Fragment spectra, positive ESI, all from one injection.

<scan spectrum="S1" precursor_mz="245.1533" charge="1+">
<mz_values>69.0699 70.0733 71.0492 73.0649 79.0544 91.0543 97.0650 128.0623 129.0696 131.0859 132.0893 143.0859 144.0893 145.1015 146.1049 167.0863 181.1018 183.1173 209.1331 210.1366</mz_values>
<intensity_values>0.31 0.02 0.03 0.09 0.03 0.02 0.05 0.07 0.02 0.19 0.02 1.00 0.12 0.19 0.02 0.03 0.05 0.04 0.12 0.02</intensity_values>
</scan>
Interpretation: Composition C16H21O2+; not identified further. RT 16.7 min.
Assigned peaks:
- m/z 209.1331 C16H17+ loss of 2 H2O
- m/z 183.1173 C14H15+ loss of C2H6O2
- m/z 181.1018 C14H13+ loss of C2H8O2
- m/z 145.1015 C11H13+ loss of C5H8O2
- m/z 143.0859 C11H11+ loss of C5H10O2
- m/z 131.0859 C10H11+ loss of C6H10O2
- m/z 97.0650 C6H9O+ loss of C10H12O
- m/z 73.0649 C4H9O+ loss of C12H12O
- m/z 69.0699 C5H9+ loss of C11H12O2

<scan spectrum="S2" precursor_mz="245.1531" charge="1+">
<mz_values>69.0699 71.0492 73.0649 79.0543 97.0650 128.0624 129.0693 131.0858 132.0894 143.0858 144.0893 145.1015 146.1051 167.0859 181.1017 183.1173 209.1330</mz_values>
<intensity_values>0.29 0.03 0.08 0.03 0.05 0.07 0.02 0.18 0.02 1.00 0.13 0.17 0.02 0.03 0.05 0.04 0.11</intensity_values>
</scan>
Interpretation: Composition C16H21O2+; not identified further. RT 16.8 min.
Assigned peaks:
- m/z 209.1330 C16H17+ loss of 2 H2O
- m/z 181.1017 C14H13+ loss of C2H8O2
- m/z 145.1015 C11H13+ loss of C5H8O2
- m/z 143.0858 C11H11+ loss of C5H10O2
- m/z 131.0858 C10H11+ loss of C6H10O2
- m/z 97.0650 C6H9O+ loss of C10H12O
- m/z 73.0649 C4H9O+ loss of C12H12O
- m/z 69.0699 C5H9+ loss of C11H12O2

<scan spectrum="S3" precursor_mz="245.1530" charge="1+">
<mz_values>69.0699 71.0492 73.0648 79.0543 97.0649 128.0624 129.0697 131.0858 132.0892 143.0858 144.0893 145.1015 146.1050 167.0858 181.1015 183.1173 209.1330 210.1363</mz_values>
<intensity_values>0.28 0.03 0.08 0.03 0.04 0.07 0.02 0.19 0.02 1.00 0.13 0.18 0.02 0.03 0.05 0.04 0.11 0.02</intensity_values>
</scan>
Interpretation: Composition C16H21O2+; not identified further. RT 16.8 min.
Assigned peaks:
- m/z 209.1330 C16H17+ loss of 2 H2O
- m/z 181.1015 C14H13+ loss of C2H8O2
- m/z 145.1015 C11H13+ loss of C5H8O2
- m/z 143.0858 C11H11+ loss of C5H10O2
- m/z 131.0858 C10H11+ loss of C6H10O2
- m/z 97.0649 C6H9O+ loss of C10H12O
- m/z 73.0648 C4H9O+ loss of C12H12O
- m/z 69.0699 C5H9+ loss of C11H12O2

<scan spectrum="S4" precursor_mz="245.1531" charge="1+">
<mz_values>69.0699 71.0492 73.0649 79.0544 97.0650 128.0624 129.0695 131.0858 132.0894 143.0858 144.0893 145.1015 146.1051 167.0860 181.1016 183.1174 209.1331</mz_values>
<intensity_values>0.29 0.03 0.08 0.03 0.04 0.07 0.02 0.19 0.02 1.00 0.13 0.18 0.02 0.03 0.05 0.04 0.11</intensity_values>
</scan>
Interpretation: Composition C16H21O2+; not identified further. RT 16.8 min.
Assigned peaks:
- m/z 209.1331 C16H17+ loss of 2 H2O
- m/z 181.1016 C14H13+ loss of C2H8O2
- m/z 145.1015 C11H13+ loss of C5H8O2
- m/z 143.0858 C11H11+ loss of C5H10O2
- m/z 131.0858 C10H11+ loss of C6H10O2
- m/z 97.0650 C6H9O+ loss of C10H12O
- m/z 73.0649 C4H9O+ loss of C12H12O
- m/z 69.0699 C5H9+ loss of C11H12O2

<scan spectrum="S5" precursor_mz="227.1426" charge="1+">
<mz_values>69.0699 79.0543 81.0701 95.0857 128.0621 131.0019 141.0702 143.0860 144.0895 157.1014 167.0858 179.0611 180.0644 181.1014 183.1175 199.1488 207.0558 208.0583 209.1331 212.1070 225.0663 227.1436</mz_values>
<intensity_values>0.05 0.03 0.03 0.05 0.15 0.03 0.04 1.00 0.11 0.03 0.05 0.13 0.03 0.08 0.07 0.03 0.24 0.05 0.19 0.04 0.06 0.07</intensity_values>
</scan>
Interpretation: Ion formula probably C16H19O+. RT 16.8 min.
Assigned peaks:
- m/z 227.1436 C16H19O+ (precursor)
- m/z 209.1331 C16H17+ loss of H2O
- m/z 183.1175 C14H15+ loss of C2H4O
- m/z 181.1014 C14H13+ loss of C2H6O
- m/z 167.0858 C13H11+ loss of C3H8O
- m/z 143.0860 C11H11+ loss of C5H8O
- m/z 128.0621 C10H8+•
- m/z 95.0857 C7H11+ loss of C9H8O
- m/z 69.0699 C5H9+ loss of C11H10O

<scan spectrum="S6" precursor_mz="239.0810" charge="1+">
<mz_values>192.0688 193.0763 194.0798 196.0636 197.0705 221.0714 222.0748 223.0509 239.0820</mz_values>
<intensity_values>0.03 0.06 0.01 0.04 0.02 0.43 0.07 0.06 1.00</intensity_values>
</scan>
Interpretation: Ion C14H11N2O2+, likely [M+H]+ of C14H10N2O2; structure open. RT 16.9 min.
Assigned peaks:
- m/z 239.0820 C14H11N2O2+ (precursor)
- m/z 223.0509 C13H7N2O2+ loss of CH4
- m/z 221.0714 C14H9N2O+ loss of H2O
- m/z 197.0705 C12H9N2O+ loss of C2H2O
- m/z 193.0763 C13H9N2+ loss of CH2O2
Ranked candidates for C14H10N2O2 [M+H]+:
- 6-methylphenazine-1-carboxylic acid, Cc1cccc2nc3c(C(=O)O)cccc3nc12: 0.14
- CC(=O)c1cccc2nc3c(O)cccc3nc12 (in silico): 0.13
- 1-(2-hydroxyphenazin-1-yl)ethanone, CC(=O)c1c(O)ccc2nc3ccccc3nc12: 0.04
- none of these: 0.69

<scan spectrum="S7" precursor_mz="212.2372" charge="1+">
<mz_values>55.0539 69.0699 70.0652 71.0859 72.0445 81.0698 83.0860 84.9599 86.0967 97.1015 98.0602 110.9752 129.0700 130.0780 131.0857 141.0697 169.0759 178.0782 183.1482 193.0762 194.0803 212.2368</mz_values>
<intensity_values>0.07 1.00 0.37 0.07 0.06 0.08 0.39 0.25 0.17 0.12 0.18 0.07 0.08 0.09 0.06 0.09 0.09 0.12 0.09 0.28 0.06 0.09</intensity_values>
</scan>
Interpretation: Ion C14H30N+, likely [M+H]+ of C14H29N; structure open. RT 17.0 min.
Assigned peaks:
- m/z 212.2368 C14H30N+ (precursor)
- m/z 97.1015 C7H13+ loss of C7H17N
- m/z 86.0967 C5H12N+ loss of C9H18
- m/z 83.0860 C6H11+ loss of C8H19N
- m/z 81.0698 C6H9+ loss of C8H21N
- m/z 71.0859 C5H11+ loss of C9H19N
- m/z 70.0652 C4H8N+ loss of C10H22
- m/z 69.0699 C5H9+ loss of C9H21N
- m/z 55.0539 C4H7+ loss of C10H23N

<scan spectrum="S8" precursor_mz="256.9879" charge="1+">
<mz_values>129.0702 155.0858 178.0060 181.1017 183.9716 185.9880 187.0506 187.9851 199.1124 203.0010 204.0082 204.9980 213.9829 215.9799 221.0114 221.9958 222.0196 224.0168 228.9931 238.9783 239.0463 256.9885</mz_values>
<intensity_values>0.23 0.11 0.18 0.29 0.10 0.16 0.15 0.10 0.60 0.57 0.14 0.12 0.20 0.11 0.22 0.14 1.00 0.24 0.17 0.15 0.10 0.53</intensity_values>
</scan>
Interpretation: Ion C10H7Cl2N2O2+, likely [M+H]+ of C10H6Cl2N2O2; structure open. RT 17.0 min.
Assigned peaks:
- m/z 256.9885 C10H7Cl2N2O2+ (precursor)
- m/z 238.9783 C10H5Cl2N2O+ loss of H2O
- m/z 228.9931 C9H7Cl2N2O+ loss of CO
- m/z 222.0196 C10H7ClN2O2+•
- m/z 221.0114 C10H6ClN2O2+ loss of HCl
- m/z 213.9829 C9H6Cl2NO+ loss of HNCO
- m/z 204.0082 C10H5ClN2O+•
- m/z 187.0506 C10H7N2O2+ loss of Cl2
- m/z 185.9880 C8H6Cl2N+ loss of C2HNO2
- m/z 183.9716 C8H4Cl2N+ loss of C2H3NO2
- m/z 178.0060 C9H5ClNO+ loss of CH2ClNO

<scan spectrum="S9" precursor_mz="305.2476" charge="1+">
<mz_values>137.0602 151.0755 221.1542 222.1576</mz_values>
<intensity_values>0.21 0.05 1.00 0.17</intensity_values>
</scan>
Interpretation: Composition C20H33O2+; not identified further. RT 17.0 min.
Assigned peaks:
- m/z 221.1542 C14H21O2+ loss of C6H12
- m/z 151.0755 C9H11O2+ loss of C11H22
- m/z 137.0602 C8H9O2+ loss of C12H24

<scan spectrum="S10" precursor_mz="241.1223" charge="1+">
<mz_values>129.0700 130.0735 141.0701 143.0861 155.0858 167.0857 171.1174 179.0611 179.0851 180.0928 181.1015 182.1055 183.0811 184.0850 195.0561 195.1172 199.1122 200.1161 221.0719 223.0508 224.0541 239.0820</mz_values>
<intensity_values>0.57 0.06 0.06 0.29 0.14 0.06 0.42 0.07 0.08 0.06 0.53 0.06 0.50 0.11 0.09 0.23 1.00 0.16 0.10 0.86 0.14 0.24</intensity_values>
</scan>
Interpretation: Composition C16H17O2+; not identified further. RT 17.1 min.
Assigned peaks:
- m/z 199.1122 C14H15O+ loss of C2H2O
- m/z 195.1172 C15H15+ loss of CH2O2
- m/z 183.0811 C13H11O+ loss of C3H6O
- m/z 181.1015 C14H13+ loss of C2H4O2
- m/z 179.0851 C14H11+ loss of C2H6O2
- m/z 171.1174 C13H15+ loss of C3H2O2
- m/z 167.0857 C13H11+ loss of C3H6O2
- m/z 155.0858 C12H11+ loss of C4H6O2
- m/z 143.0861 C11H11+ loss of C5H6O2
- m/z 141.0701 C11H9+ loss of C5H8O2
- m/z 129.0700 C10H9+ loss of C6H8O2

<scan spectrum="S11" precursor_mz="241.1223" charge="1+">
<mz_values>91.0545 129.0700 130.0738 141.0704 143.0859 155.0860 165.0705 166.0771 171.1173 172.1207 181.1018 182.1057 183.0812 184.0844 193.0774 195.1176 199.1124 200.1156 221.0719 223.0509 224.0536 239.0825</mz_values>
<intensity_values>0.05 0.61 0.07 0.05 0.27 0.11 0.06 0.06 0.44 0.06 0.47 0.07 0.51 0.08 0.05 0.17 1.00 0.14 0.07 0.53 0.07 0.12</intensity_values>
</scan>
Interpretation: Composition C16H17O2+; not identified further. RT 17.1 min.
Assigned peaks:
- m/z 199.1124 C14H15O+ loss of C2H2O
- m/z 195.1176 C15H15+ loss of CH2O2
- m/z 183.0812 C13H11O+ loss of C3H6O
- m/z 181.1018 C14H13+ loss of C2H4O2
- m/z 171.1173 C13H15+ loss of C3H2O2
- m/z 165.0705 C13H9+ loss of C3H8O2
- m/z 155.0860 C12H11+ loss of C4H6O2
- m/z 143.0859 C11H11+ loss of C5H6O2
- m/z 141.0704 C11H9+ loss of C5H8O2
- m/z 129.0700 C10H9+ loss of C6H8O2
- m/z 91.0545 C7H7+ loss of C9H10O2

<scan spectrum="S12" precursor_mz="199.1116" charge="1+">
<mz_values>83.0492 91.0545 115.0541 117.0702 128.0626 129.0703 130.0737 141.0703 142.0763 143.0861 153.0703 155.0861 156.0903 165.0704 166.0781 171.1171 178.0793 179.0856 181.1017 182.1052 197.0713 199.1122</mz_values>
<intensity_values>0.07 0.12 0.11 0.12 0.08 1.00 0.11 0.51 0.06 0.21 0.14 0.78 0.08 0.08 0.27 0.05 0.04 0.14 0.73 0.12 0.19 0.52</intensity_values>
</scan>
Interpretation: Composition C14H15O+; not identified further. RT 17.1 min.
Assigned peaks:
- m/z 199.1122 C14H15O+ (precursor)
- m/z 181.1017 C14H13+ loss of H2O
- m/z 171.1171 C13H15+ loss of CO
- m/z 166.0781 C13H10+•
- m/z 165.0704 C13H9+ loss of CH6O
- m/z 155.0861 C12H11+ loss of C2H4O
- m/z 153.0703 C12H9+ loss of C2H6O
- m/z 143.0861 C11H11+ loss of C3H4O
- m/z 141.0703 C11H9+ loss of C3H6O
- m/z 129.0703 C10H9+ loss of C4H6O
- m/z 117.0702 C9H9+ loss of C5H6O
- m/z 115.0541 C9H7+ loss of C5H8O
- m/z 91.0545 C7H7+ loss of C7H8O
- m/z 83.0492 C5H7O+ loss of C9H8

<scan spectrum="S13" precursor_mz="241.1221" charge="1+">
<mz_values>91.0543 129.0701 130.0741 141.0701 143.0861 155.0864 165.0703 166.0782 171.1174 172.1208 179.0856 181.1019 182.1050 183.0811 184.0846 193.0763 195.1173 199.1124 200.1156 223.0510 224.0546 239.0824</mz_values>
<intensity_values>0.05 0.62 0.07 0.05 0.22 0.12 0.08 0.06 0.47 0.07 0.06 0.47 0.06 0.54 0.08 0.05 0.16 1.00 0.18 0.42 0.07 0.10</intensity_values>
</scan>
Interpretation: Composition C16H17O2+; not identified further. RT 17.2 min.
Assigned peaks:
- m/z 199.1124 C14H15O+ loss of C2H2O
- m/z 195.1173 C15H15+ loss of CH2O2
- m/z 183.0811 C13H11O+ loss of C3H6O
- m/z 181.1019 C14H13+ loss of C2H4O2
- m/z 179.0856 C14H11+ loss of C2H6O2
- m/z 171.1174 C13H15+ loss of C3H2O2
- m/z 165.0703 C13H9+ loss of C3H8O2
- m/z 155.0864 C12H11+ loss of C4H6O2
- m/z 143.0861 C11H11+ loss of C5H6O2
- m/z 141.0701 C11H9+ loss of C5H8O2
- m/z 129.0701 C10H9+ loss of C6H8O2
- m/z 91.0543 C7H7+ loss of C9H10O2

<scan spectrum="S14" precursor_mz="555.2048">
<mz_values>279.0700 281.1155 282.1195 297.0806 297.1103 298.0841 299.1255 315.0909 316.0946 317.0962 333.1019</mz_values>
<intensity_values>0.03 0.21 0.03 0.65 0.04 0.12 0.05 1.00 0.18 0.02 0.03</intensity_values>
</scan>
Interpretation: Unassigned. RT 17.2 min.

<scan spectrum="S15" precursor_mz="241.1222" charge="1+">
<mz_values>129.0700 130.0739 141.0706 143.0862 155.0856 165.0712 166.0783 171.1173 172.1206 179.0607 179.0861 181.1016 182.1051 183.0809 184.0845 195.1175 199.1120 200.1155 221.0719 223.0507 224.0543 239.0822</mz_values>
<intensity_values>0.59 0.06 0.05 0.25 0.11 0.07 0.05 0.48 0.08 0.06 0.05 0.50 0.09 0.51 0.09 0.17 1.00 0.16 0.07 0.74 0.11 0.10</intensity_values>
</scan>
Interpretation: Composition C16H17O2+; not identified further. RT 17.2 min.
Assigned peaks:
- m/z 199.1120 C14H15O+ loss of C2H2O
- m/z 195.1175 C15H15+ loss of CH2O2
- m/z 183.0809 C13H11O+ loss of C3H6O
- m/z 181.1016 C14H13+ loss of C2H4O2
- m/z 179.0861 C14H11+ loss of C2H6O2
- m/z 171.1173 C13H15+ loss of C3H2O2
- m/z 165.0712 C13H9+ loss of C3H8O2
- m/z 155.0856 C12H11+ loss of C4H6O2
- m/z 143.0862 C11H11+ loss of C5H6O2
- m/z 141.0706 C11H9+ loss of C5H8O2
- m/z 129.0700 C10H9+ loss of C6H8O2

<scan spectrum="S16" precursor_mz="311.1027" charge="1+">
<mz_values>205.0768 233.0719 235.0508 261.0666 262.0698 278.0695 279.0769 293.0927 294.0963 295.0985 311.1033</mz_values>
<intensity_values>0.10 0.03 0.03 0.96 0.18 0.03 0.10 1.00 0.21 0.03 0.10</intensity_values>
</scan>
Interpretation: Ion C17H15N2O4+, likely [M+H]+ of C17H14N2O4; structure open. RT 17.3 min.
Assigned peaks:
- m/z 311.1033 C17H15N2O4+ (precursor)
- m/z 293.0927 C17H13N2O3+ loss of H2O
- m/z 279.0769 C16H11N2O3+ loss of CH4O
- m/z 261.0666 C16H9N2O2+ loss of CH6O2
- m/z 205.0768 C14H9N2+ loss of C3H6O4
Ranked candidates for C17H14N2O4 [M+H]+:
- COC(=O)C(C)c1cccc2nc3c(C(=O)O)cccc3nc12 (in silico): 0.14
- COc1cc(C=Cc2nc3c(C(=O)O)cccc3[nH]2)ccc1O: 0.10
- none of these: 0.76

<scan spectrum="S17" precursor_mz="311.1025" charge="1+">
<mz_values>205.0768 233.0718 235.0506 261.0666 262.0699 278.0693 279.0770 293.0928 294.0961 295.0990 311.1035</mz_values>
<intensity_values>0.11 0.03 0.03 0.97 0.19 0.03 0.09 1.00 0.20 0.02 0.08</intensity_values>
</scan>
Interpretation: Ion C17H15N2O4+, likely [M+H]+ of C17H14N2O4; structure open. RT 17.3 min.
Assigned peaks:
- m/z 311.1035 C17H15N2O4+ (precursor)
- m/z 293.0928 C17H13N2O3+ loss of H2O
- m/z 279.0770 C16H11N2O3+ loss of CH4O
- m/z 261.0666 C16H9N2O2+ loss of CH6O2
- m/z 205.0768 C14H9N2+ loss of C3H6O4
Ranked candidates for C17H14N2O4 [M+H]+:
- COC(=O)C(C)c1cccc2nc3c(C(=O)O)cccc3nc12 (in silico): 0.14
- COc1cc(C=Cc2nc3c(C(=O)O)cccc3[nH]2)ccc1O: 0.10
- none of these: 0.76

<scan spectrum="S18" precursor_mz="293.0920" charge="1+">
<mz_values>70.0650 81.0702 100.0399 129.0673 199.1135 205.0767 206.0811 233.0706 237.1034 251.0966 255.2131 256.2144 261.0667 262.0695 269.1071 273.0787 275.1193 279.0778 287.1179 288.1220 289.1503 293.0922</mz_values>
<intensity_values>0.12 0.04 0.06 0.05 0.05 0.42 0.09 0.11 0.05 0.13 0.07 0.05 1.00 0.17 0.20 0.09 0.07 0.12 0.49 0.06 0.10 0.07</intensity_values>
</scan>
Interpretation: Ion C17H13N2O3+, likely [M+H]+ of C17H12N2O3; structure open. RT 17.3 min.
Assigned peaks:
- m/z 293.0922 C17H13N2O3+ (precursor)
- m/z 279.0778 C16H11N2O3+ loss of CH2
- m/z 261.0667 C16H9N2O2+ loss of CH4O
- m/z 237.1034 C15H13N2O+ loss of C2O2
- m/z 233.0706 C15H9N2O+ loss of C2H4O2
- m/z 205.0767 C14H9N2+ loss of C3H4O3
- m/z 100.0399 C4H6NO2+ loss of C13H7NO

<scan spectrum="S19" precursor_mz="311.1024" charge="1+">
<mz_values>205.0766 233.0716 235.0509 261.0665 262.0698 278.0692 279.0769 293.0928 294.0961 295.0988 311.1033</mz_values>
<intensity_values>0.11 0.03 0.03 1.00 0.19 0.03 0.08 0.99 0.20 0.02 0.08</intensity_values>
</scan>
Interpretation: Ion C17H15N2O4+, likely [M+H]+ of C17H14N2O4; structure open. RT 17.3 min.
Assigned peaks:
- m/z 311.1033 C17H15N2O4+ (precursor)
- m/z 293.0928 C17H13N2O3+ loss of H2O
- m/z 279.0769 C16H11N2O3+ loss of CH4O
- m/z 261.0665 C16H9N2O2+ loss of CH6O2
- m/z 205.0766 C14H9N2+ loss of C3H6O4
Ranked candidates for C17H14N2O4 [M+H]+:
- COC(=O)C(C)c1cccc2nc3c(C(=O)O)cccc3nc12 (in silico): 0.14
- COc1cc(C=Cc2nc3c(C(=O)O)cccc3[nH]2)ccc1O: 0.10
- none of these: 0.76

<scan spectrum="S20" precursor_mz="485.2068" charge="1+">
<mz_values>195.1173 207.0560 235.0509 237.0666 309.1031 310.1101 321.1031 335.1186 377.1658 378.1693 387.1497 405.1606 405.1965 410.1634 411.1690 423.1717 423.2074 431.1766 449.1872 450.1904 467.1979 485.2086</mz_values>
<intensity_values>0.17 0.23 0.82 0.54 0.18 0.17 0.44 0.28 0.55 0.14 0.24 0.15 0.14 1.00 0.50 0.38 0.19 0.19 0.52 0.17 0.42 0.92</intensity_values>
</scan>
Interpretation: Ion C29H29N2O5+, likely [M+H]+ of C29H28N2O5; structure open. RT 17.5 min.
Assigned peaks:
- m/z 485.2086 C29H29N2O5+ (precursor)
- m/z 467.1979 C29H27N2O4+ loss of H2O
- m/z 449.1872 C29H25N2O3+ loss of 2 H2O
- m/z 431.1766 C29H23N2O2+ loss of 3 H2O
- m/z 423.2074 C28H27N2O2+ loss of CH2O3
- m/z 423.1717 C27H23N2O3+ loss of C2H6O2
- m/z 410.1634 C26H22N2O3+•
- m/z 405.1965 C28H25N2O+ loss of CH4O4
- m/z 405.1606 C27H21N2O2+ loss of C2H8O3
- m/z 387.1497 C27H19N2O+ loss of C2H10O4
- m/z 377.1658 C26H21N2O+ loss of C3H8O4
- m/z 335.1186 C23H15N2O+ loss of C6H14O4
- m/z 321.1031 C22H13N2O+ loss of C7H16O4
- m/z 310.1101 C21H14N2O+•
- m/z 309.1031 C21H13N2O+ loss of C8H16O4
- m/z 237.0666 C14H9N2O2+
- m/z 207.0560 C13H7N2O+
- m/z 195.1173 C15H15+

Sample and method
Source: Pseudomonas aurantiaca
MS platform: maXis
Preparation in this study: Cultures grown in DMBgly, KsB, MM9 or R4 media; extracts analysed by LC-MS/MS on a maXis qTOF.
Medium: KsB
Strain: PB-St2
Title: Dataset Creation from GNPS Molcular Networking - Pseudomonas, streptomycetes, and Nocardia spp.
